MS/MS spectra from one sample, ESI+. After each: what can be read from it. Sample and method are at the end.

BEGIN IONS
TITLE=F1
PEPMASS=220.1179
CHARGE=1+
57.071 7 C4H9+
59.050 5 C3H7O+
67.055 6 C5H7+
69.071 5 C5H9+
70.030 8 C3H4NO+
72.045 18 C3H6NO+
73.029 3 C3H5O2+
85.065 12 C5H9O+
90.056 100 C3H8NO2+
95.050 7 C6H7O+
96.081 3 C6H10N+
98.024 16 C4H4NO2+
100.040 2 C4H6NO2+
103.076 9 C5H11O2+ (*C(O)C(C)(C)CO)
113.060 3 C6H9O2+
116.035 13 C4H6NO3+ (*C(=O)NCCC(=O)O)
124.076 19 C7H10NO+ loss of C2H8O4
142.086 9 C7H12NO2+ loss of C2H6O3
166.086 3 C9H12NO2+ loss of 3 H2O
184.097 18 C9H14NO3+ loss of 2 H2O
202.107 26 C9H16NO4+ loss of H2O
220.118 24 C9H18NO5+ precursor
END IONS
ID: Level 2: pantothenic acid | C9H17NO5 | [M+H]+ | OCC(C)(C)C(O)C(=O)NCCC(=O)O. Energy setting: 27.5.

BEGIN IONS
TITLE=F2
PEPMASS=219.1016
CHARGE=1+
91.055 12 C7H7+
115.055 11 C9H7+
117.070 4 C9H9+
128.062 11 C10H8+•
129.070 43 C10H9+ loss of C3H6O3
131.049 9 C9H7O+ loss of C4H8O2
131.086 38 C10H11+ loss of C3H4O3
137.059 5 C8H9O2+ loss of C5H6O
141.070 37 C11H9+ loss of C2H6O3
144.057 7
145.065 7 C10H9O+ loss of C3H6O2
146.073 6
157.065 22 C11H9O+ loss of C2H6O2
158.073 24 C11H10O+•
159.044 5 C10H7O2+ loss of C3H8O
159.081 29 C11H11O+ loss of C2H4O2
160.052 6
169.065 16 C12H9O+ loss of CH6O2
170.073 8
173.059 5 C11H9O2+ loss of C2H6O
174.068 81 C11H10O2+•
175.075 11 C11H11O2+ loss of C2H4O
186.068 19 C12H10O2+•
188.083 5
189.091 94 C12H13O2+ loss of CH2O
191.107 8 C12H15O2+ loss of CO
201.091 43 C13H13O2+ loss of H2O
219.102 100 C13H15O3+ precursor
END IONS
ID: Composition C13H15O3+; not identified further. Estimated probability 1.00. Energy setting: 27.5.

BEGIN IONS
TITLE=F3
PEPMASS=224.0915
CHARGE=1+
91.055 2
119.049 2
135.044 2
137.060 12 C8H9O2+ loss of C3H5NO2
143.049 2
161.060 5 C10H9O2+ loss of CH5NO2
164.071 6 C9H10NO2+ loss of C2H4O2
178.086 100 C10H12NO2+ loss of CH2O2
207.065 2
224.092 30 C11H14NO4+ precursor
END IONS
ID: Ion C11H14NO4+, likely [M+H]+ of C11H13NO4; structure open. Estimated probability 0.95. Energy setting: 27.5.
Candidates for C11H13NO4 [M+H]+, with the chance of each: 0.49 CC1(C(=O)O)NCCc2cc(O)c(O)cc21; 0.14 CC1NC(C(=O)O)Cc2cc(O)c(O)cc21; 0.37 none of these

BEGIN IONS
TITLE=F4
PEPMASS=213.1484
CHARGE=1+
55.055 26 C4H7+
56.966 11
67.055 83 C5H7+
69.071 38 C5H9+
70.066 10
71.050 16 C4H7O+
79.055 38 C6H7+
81.071 100 C6H9+
83.050 13 C5H7O+
83.086 26 C6H11+
88.076 16
91.055 30 C7H7+
93.070 72 C7H9+
95.050 10 C6H7O+
95.086 30 C7H11+
97.065 21 C6H9O+
105.070 16 C8H9+
107.086 47 C8H11+
111.081 11 C7H11O+
121.101 14 C9H13+ loss of C3H8O3
131.086 17 C10H11+ loss of C2H10O3
133.101 19 C10H13+ loss of C2H8O3
135.117 16 C10H15+ loss of C2H6O3
143.085 18 C11H11+ loss of CH10O3
149.133 33 C11H17+ loss of CH2O2 + H2O
157.101 27
159.117 16 C12H15+ loss of 3 H2O
171.117 11
END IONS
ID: Composition C12H21O3+; not identified further. Estimated probability 1.00. Energy setting: 27.5.
Candidates for C12H22O4 [M+H-H2O]+, with the chance of each: 0.13 Dodecanedioic acid, O=C(O)CCCCCCCCCCC(=O)O; 0.87 none of these

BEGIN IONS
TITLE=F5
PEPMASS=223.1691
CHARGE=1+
55.055 17 C4H7+
67.055 83 C5H7+
69.071 16 C5H9+
79.055 57 C6H7+
81.071 77 C6H9+
91.055 25 C7H7+
93.070 100 C7H9+
95.050 33 C6H7O+
95.086 73 C7H11+
105.070 19 C8H9+
107.086 79 C8H11+
109.102 42 C8H13+
121.065 11 C8H9O+
121.101 54 C9H13+
123.117 12 C9H15+
131.086 15
135.081 22 C9H11O+ loss of C5H12O
135.117 14 C10H15+ loss of C4H8O2
145.101 15 C11H13+ loss of C3H10O2
149.023 18
149.096 22 C10H13O+ loss of C4H10O
161.096 34 C11H13O+ loss of C3H10O
163.112 13 C11H15O+ loss of C3H8O
163.148 53 C12H19+ loss of C2H4O2
177.164 9 C13H21+ loss of CH2O2
187.148 17 C14H19+ loss of 2 H2O
205.159 25 C14H21O+ loss of H2O
223.168 44 C14H23O2+ precursor
END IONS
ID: Composition C14H23O2+; not identified further. Estimated probability 1.00. Energy setting: 27.5.

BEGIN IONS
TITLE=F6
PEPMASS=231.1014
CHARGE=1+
53.039 9 C4H5+
55.019 5 C3H3O+
69.034 89 C4H5O+
71.014 5 C3H3O2+
71.050 8 C4H7O+
81.034 46 C5H5O+
85.029 25 C4H5O2+
87.008 16 C3H3O3+
97.029 18 C5H5O2+
99.044 19 C5H7O2+
109.029 19 C6H5O2+
127.039 25 C6H7O3+
128.062 8
143.086 10 C11H11+ loss of C3H4O3
144.057 6
147.044 13 C9H7O2+ loss of C5H8O
153.070 5 C12H9+ loss of C2H6O3
159.080 5 C11H11O+ loss of C3H4O2
160.052 7
161.060 67 C10H9O2+ loss of C4H6O
161.096 5 C11H13O+ loss of C3H2O2
162.068 14 C10H10O2+•
171.081 11 C12H11O+ loss of C2H4O2
175.039 7 C10H7O3+ loss of C4H8
175.075 15 C11H11O2+ loss of C3H4O
190.062 100 C11H10O3+•
203.107 6 C13H15O2+ loss of CO
231.101 31 C14H15O3+ precursor
END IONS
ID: Composition C14H15O3+; not identified further. Estimated probability 0.99. Energy setting: 27.5.

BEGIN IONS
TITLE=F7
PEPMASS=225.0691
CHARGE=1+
81.071 2
91.055 4 C7H7+
95.050 3
95.086 2
105.034 2
119.050 3
121.011 4
123.044 3
133.052 3
134.060 5 C8H8NO+ loss of C2H5NOS
135.027 2
135.068 2
136.076 2
139.021 3
146.060 3
147.043 2
147.068 8
149.006 35 C8H5OS+ loss of C2H8N2O
151.021 3
162.037 2
163.021 3
166.032 14 C8H8NOS+ loss of C2H5NO
175.039 2
180.048 14 C9H10NOS+ loss of CH3NO
183.065 3
207.065 2
208.043 100 C10H10NO2S+ loss of NH3
225.070 2 C10H13N2O2S+ precursor
END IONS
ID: Ion C10H13N2O2S+, likely [M+H]+ of C10H12N2O2S; structure open. Estimated probability 0.90. Energy setting: 27.5.
Candidates for C10H12N2O2S [M+H]+, with the chance of each: 0.06 NCCc1cc(O)c2c(c1)SCC(=O)N2 (in silico); 0.04 NCCc1cc(O)c2c(c1)SC(=O)CN2 (in silico); 0.03 NCCc1ccc(O)c2c1SC(C=O)N2; 0.03 NCCc1ccc(O)c2c1SCC(=O)N2 (in silico); 0.84 none of these

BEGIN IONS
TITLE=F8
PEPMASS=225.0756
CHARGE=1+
65.039 4 C5H5+
67.055 6
79.055 5
86.097 5
91.055 64 C7H7+ benzyl/tropylium
95.050 9 C6H7O+
103.055 4 C8H7+
105.034 4 C7H5O+
105.070 5
107.049 5 C7H7O+
109.065 4
118.041 7
119.049 55 C8H7O+
119.086 7
120.081 4
123.044 7 C7H7O2+
132.021 5
135.044 4 C8H7O2+ loss of C3H6O3
147.044 49 C9H7O2+ coumaroyl acylium
149.023 10 C8H5O3+ loss of C3H8O2
157.039 5
161.096 5
164.047 7
175.039 76 C10H7O3+ loss of CH6O2
179.070 6 C10H11O3+ loss of CH2O2
192.042 24 C10H8O4+•
193.050 5
207.065 100 C11H11O4+ loss of H2O
END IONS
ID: [M+H]+ of Sinapic acid (C11H12O5); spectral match. COc1cc(C=CC(=O)O)cc(OC)c1O. Energy setting: 27.5.

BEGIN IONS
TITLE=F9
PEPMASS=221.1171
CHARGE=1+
55.055 36 C4H7+
67.055 17 C5H7+
69.034 34 C4H5O+
69.071 21 C5H9+
79.055 19 C6H7+
81.071 28 C6H9+
83.050 35 C5H7O+
91.055 42 C7H7+
93.070 40 C7H9+
95.086 21 C7H11+
105.070 47 C8H9+
107.086 51 C8H11+
111.044 16 C6H7O2+
119.086 39 C9H11+
121.065 31 C8H9O+
123.081 71 C8H11O+ loss of C5H6O2
133.065 25 C9H9O+ loss of C4H8O2
133.101 29 C10H13+ loss of C3H4O3
135.080 16 C9H11O+ loss of C4H6O2
147.117 43 C11H15+ loss of C2H2O3
151.075 17 C9H11O2+ loss of C4H6O
157.101 19 C12H13+ loss of CH2O2 + H2O
161.060 23 C10H9O2+ loss of C3H8O
167.070 31 C9H11O3+ loss of C4H6
175.112 100 C12H15O+ loss of CH2O2
193.123 24 C12H17O2+ loss of CO
203.107 19 C13H15O2+ loss of H2O
221.117 50 C13H17O3+ precursor
END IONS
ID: Composition C13H17O3+; not identified further. Estimated probability 1.00. Energy setting: 27.5.

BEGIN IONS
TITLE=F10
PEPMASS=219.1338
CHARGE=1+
60.045 100 C2H6NO+
86.097 75 C5H12N+
87.056 3 C3H7N2O+
119.086 2
121.101 2
128.107 2 C7H14NO+ loss of C2H5NO3
132.102 48 C6H14NO2+ loss of C3H5NO2
173.129 26 C8H17N2O2+ loss of CH2O2
201.123 3 C9H17N2O3+ loss of H2O
203.143 10
219.134 9 C9H19N2O4+ precursor
END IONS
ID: Neutral formula C9H18N2O4 ([M+H]+); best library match Serylleucine, SMILES OCC(N)C(=O)NC(CC(C)C)C(=O)O. No standard was run, so an isomer is possible. Energy setting: 27.5.

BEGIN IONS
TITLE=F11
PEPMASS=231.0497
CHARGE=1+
53.039 16 C4H5+
55.055 2
57.034 4
68.998 3
69.034 100 C4H5O+
71.050 13 C4H7O+
81.034 40 C5H5O+
81.071 4
85.029 34 C4H5O2+
87.008 15 C3H3O3+
91.055 3
93.071 2
95.086 3
97.029 16 C5H5O2+
99.045 32 C5H7O2+
105.019 3
105.070 4
107.086 2
109.029 14 C6H5O2+
119.085 3
127.039 23 C6H7O3+
131.085 4
143.086 5
145.101 3
157.101 4
185.132 7
213.039 4 C9H9O6+ loss of H2O
231.050 4 C9H11O7+ precursor
END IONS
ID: Composition C9H11O7+; not identified further. Estimated probability 0.99. Energy setting: 27.5.
Candidates, with the chance of each: 0.44 O=C(O)CC(=O)OCC1OC(O)C(O)C(O)C1O as [M+H-2H2O]+; 0.05 O=C1CC(=O)OC2C(O)C(O)OC(CO1)C2O as [M+H-H2O]+; 0.51 none of these

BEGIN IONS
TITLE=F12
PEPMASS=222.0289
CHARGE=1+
56.050 4
71.018 3
71.074 16
86.097 100 C5H12N+
156.975 6
162.956 56 C2H5KO4P+ loss of C3H9N
174.985 12
216.996 4
222.030 60 C5H14KNO4P+ precursor
END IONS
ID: Phosphocholine, C[N+](C)(C)CCOP(=O)([O-])O; C5H14NO4P, [M+K]+. No standard was run. Estimated probability 0.91. Energy setting: 27.5.
Candidates for C5H14NO4P [M+K]+, with the chance of each: 0.91 Phosphocholine, C[N+](C)(C)CCOP(=O)([O-])O; 0.09 none of these

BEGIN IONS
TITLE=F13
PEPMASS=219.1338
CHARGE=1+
69.071 3
72.082 3
74.061 5 C3H8NO+
86.097 100 C5H12N+
END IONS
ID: Ion C9H19N2O4+, likely [M+H]+ of C9H18N2O4; structure open. Estimated probability 0.98. Energy setting: 27.5.
Candidates for C9H18N2O4 [M+H]+, with the chance of each: 0.26 isoleucylserine, CCC(C)C(N)C(=O)NC(CO)C(=O)O; 0.06 Leu-Ser, CC(C)CC(N)C(=O)NC(CO)C(=O)O; 0.68 none of these

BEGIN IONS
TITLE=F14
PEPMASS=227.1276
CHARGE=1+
55.019 8 C3H3O+
55.055 23 C4H7+
67.055 22 C5H7+
69.071 15 C5H9+
79.055 39 C6H7+
81.071 26 C6H9+
83.050 8 C5H7O+
83.086 17
91.055 16 C7H7+
93.070 49 C7H9+
95.050 12 C6H7O+
95.086 53 C7H11+
105.070 9 C8H9+
107.050 17 C7H7O+
107.086 38 C8H11+
117.070 13 C9H9+
119.086 14 C9H11+
121.065 14 C8H9O+
121.101 21 C9H13+
135.117 68 C10H15+ loss of C2H4O4
137.060 9 C8H9O2+ loss of C4H10O2
145.101 40 C11H13+ loss of CH6O4
149.060 11 C9H9O2+ loss of C3H10O2
163.112 91 C11H15O+ loss of CH2O2 + H2O
167.070 77 C9H11O3+ loss of C3H8O
177.055 22
181.122 18 C11H17O2+ loss of CH2O2
227.128 100 C12H19O4+ precursor
END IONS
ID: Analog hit: Dihydroactinidiolide | CC1(C)CCCC2(C)OC(=O)C=C12 | [M+H]+ | delta +46.0055 | +CH2O2. That gives C12H18O4 ([M+H]+). The link is tentative. Energy setting: 27.5.

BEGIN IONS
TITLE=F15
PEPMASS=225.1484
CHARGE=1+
67.055 16 C5H7+
69.034 18 C4H5O+
71.050 18 C4H7O+
79.055 20 C6H7+
81.071 17 C6H9+
83.050 22 C5H7O+
91.055 36 C7H7+
93.070 30 C7H9+
95.086 17 C7H11+
99.045 18 C5H7O2+
105.070 44 C8H9+
107.086 34 C8H11+
109.065 40 C7H9O+
109.101 19 C8H13+
119.086 57 C9H11+
121.065 16 C8H9O+
121.101 65 C9H13+
123.080 22 C8H11O+
133.101 16 C10H13+ loss of C3H8O3
135.080 24 C9H11O+ loss of C4H10O2
137.096 56 C9H13O+ loss of C4H8O2
147.080 32 C10H11O+ loss of C3H10O2
147.117 29 C11H15+ loss of C2H6O3
149.096 100 C10H13O+ loss of C3H8O2
161.132 25 C12H17+ loss of CH2O2 + H2O
189.127 42 C13H17O+ loss of 2 H2O
207.064 18
207.138 18 C13H19O2+ loss of H2O
END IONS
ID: Composition C13H21O3+; not identified further. Estimated probability 1.00. Energy setting: 27.5.

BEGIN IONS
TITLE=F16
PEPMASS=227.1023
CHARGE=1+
70.066 35 C4H8N+
84.045 20 C4H6NO+
84.081 24 C5H10N+
91.055 56 C7H7+
95.050 18 C6H7O+
107.049 24 C7H7O+
110.072 30
119.049 28 C8H7O+
121.065 17 C8H9O+
122.060 18 C7H8NO+
123.044 28 C7H7O2+
136.076 25 C8H10NO+ loss of C2H5NO3
137.060 100 C8H9O2+ loss of C2H6N2O2
146.060 16 C9H8NO+ loss of CH7NO3
149.059 19 C9H9O2+ loss of CH6N2O2
152.047 17 C8H8O3+•
153.055 20 C8H9O3+ loss of C2H6N2O
164.070 35 C9H10NO2+ loss of CH5NO2
165.055 23 C9H9O3+ loss of CH6N2O
167.070 93 C9H11O3+ loss of CH4N2O
168.065 26 C8H10NO3+ loss of C2H5NO
177.054 27
178.086 30
191.081 24 C10H11N2O2+ loss of 2 H2O
192.065 32 C10H10NO3+ loss of H2O + NH3
209.093 34 C10H13N2O3+ loss of H2O
210.075 32 C10H12NO4+ loss of NH3
227.102 99 C10H15N2O4+ precursor
END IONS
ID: Ion formula probably C10H15N2O4+. Estimated probability 0.56. Energy setting: 27.5.
Candidates for C10H14N2O4 [M+H]+, with the chance of each: 0.14 NOCC(=O)NCCc1ccc(O)c(O)c1 (in silico); 0.86 none of these

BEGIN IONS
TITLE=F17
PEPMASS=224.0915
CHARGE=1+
84.081 3
91.055 2
119.050 2
137.060 12 C8H9O2+ loss of C3H5NO2
143.049 3
161.060 6 C10H9O2+ loss of CH5NO2
164.071 4
178.086 100 C10H12NO2+ loss of CH2O2
179.089 2
224.092 27 C11H14NO4+ precursor
END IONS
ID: Ion C11H14NO4+, likely [M+H]+ of C11H13NO4; structure open. Likely class: Tetrahydroisoquinolines. Estimated probability 0.95. Energy setting: 27.5.
Candidates for C11H13NO4 [M+H]+, with the chance of each: 0.49 CC1(C(=O)O)NCCc2cc(O)c(O)cc21; 0.14 CC1NC(C(=O)O)Cc2cc(O)c(O)cc21; 0.37 none of these

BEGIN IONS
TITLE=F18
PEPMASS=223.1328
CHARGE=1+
55.055 4
67.055 6 C5H7+
69.071 4
79.055 5 C6H7+
81.034 4
81.071 10 C6H9+
85.029 2
91.055 5 C7H7+
93.070 5 C7H9+
95.050 100 C6H7O+
95.086 5 C7H11+
105.070 3
107.086 3
109.065 3
117.070 2
119.086 3
121.065 3
121.101 2
123.081 3
135.117 3
145.101 6 C11H13+ loss of C2H6O3
147.081 3
163.112 12 C11H15O+ loss of C2H4O2
223.133 4 C13H19O3+ precursor
END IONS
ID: Composition C13H19O3+; not identified further. Estimated probability 0.99. Energy setting: 27.5.

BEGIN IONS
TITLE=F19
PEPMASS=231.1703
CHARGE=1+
55.055 12 C4H7+
72.082 100 C4H10N+
86.097 6 C5H12N+
132.102 4
231.170 2 C11H23N2O3+ precursor
END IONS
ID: Ion C11H23N2O3+, likely [M+H]+ of C11H22N2O3; structure open. Likely class: Carboxylic acids and derivatives. Estimated probability 1.00. Energy setting: 27.5.
Candidates for C11H22N2O3 [M+H]+, with the chance of each: 0.08 Valylleucine, CC(C)CC(NC(=O)C(N)C(C)C)C(=O)O; 0.05 ValylIsoleucine, CCC(C)C(NC(=O)C(N)C(C)C)C(=O)O; 0.87 none of these

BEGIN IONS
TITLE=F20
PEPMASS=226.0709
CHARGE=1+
71.013 11 C3H3O2+
89.024 9 C3H5O3+
92.050 5 C6H6N+
108.045 7 C6H6NO+
110.060 100 C6H8NO+
136.039 11 C7H6NO2+ loss of C3H6O3
180.065 10 C9H10NO3+ loss of CH2O2
226.071 2 C10H12NO5+ precursor
END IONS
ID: Ion C10H12NO5+, likely [M+H]+ of C10H11NO5; structure open. Estimated probability 0.99. Energy setting: 27.5.
Candidates for C10H11NO5 [M+H]+, with the chance of each: 0.11 O=C(CC(O)C(=O)O)Nc1ccccc1O (in silico); 0.89 none of these

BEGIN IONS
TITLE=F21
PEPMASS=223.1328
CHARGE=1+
55.055 18 C4H7+
67.055 17 C5H7+
79.055 23 C6H7+
81.070 27 C6H9+
83.050 35 C5H7O+
91.055 25 C7H7+
93.070 96 C7H9+
95.086 28 C7H11+
105.070 15 C8H9+
107.086 65 C8H11+
109.065 20 C7H9O+
119.086 19 C9H11+
121.065 30 C8H9O+
121.101 23 C9H13+
123.081 18 C8H11O+
135.080 22 C9H11O+ loss of C4H8O2
135.117 72 C10H15+ loss of C3H4O3
137.096 27 C9H13O+ loss of C4H6O2
139.075 24 C8H11O2+ loss of C5H8O
149.060 15 C9H9O2+ loss of C4H10O
149.133 16 C11H17+ loss of C2H2O3
159.117 29 C12H15+ loss of CH2O2 + H2O
163.076 18 C10H11O2+ loss of C3H8O
163.112 42 C11H15O+ loss of C2H4O2
177.127 79 C12H17O+ loss of CH2O2
181.086 50 C10H13O3+ loss of C3H6
205.122 51 C13H17O2+ loss of H2O
223.133 100 C13H19O3+ precursor
END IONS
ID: Ion C13H19O3+, likely [M+H]+ of C13H18O3; structure open. Estimated probability 0.71. Energy setting: 27.5.

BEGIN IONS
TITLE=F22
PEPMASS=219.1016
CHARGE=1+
81.071 8 C6H9+
91.055 19 C7H7+
105.070 12 C8H9+
115.054 15 C9H7+
117.070 10 C9H9+
119.086 12 C9H11+
121.101 10 C9H13+ loss of C4H2O3
128.062 14 C10H8+•
129.070 50 C10H9+ loss of C3H6O3
131.049 11 C9H7O+ loss of C4H8O2
131.086 46 C10H11+ loss of C3H4O3
133.101 10 C10H13+ loss of C3H2O3
141.070 41 C11H9+ loss of C2H6O3
145.065 11 C10H9O+ loss of C3H6O2
145.101 9 C11H13+ loss of C2H2O3
157.065 25 C11H9O+ loss of C2H6O2
158.073 28 C11H10O+•
159.081 30 C11H11O+ loss of C2H4O2
159.117 22
160.052 8
169.065 15 C12H9O+ loss of CH6O2
174.068 86 C11H10O2+•
175.075 15 C11H11O2+ loss of C2H4O
186.067 20 C12H10O2+•
189.091 100 C12H13O2+ loss of CH2O
201.091 39 C13H13O2+ loss of H2O
203.143 32
219.101 98 C13H15O3+ precursor
END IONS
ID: Composition C13H15O3+; not identified further. Estimated probability 1.00. Energy setting: 27.5.

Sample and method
Study organism: Portulaca oleracea
Mass spectrometer: Q Exactive
Study: Reference metabolome of Portulaca oleracea, several tissues, redundant spectra removed
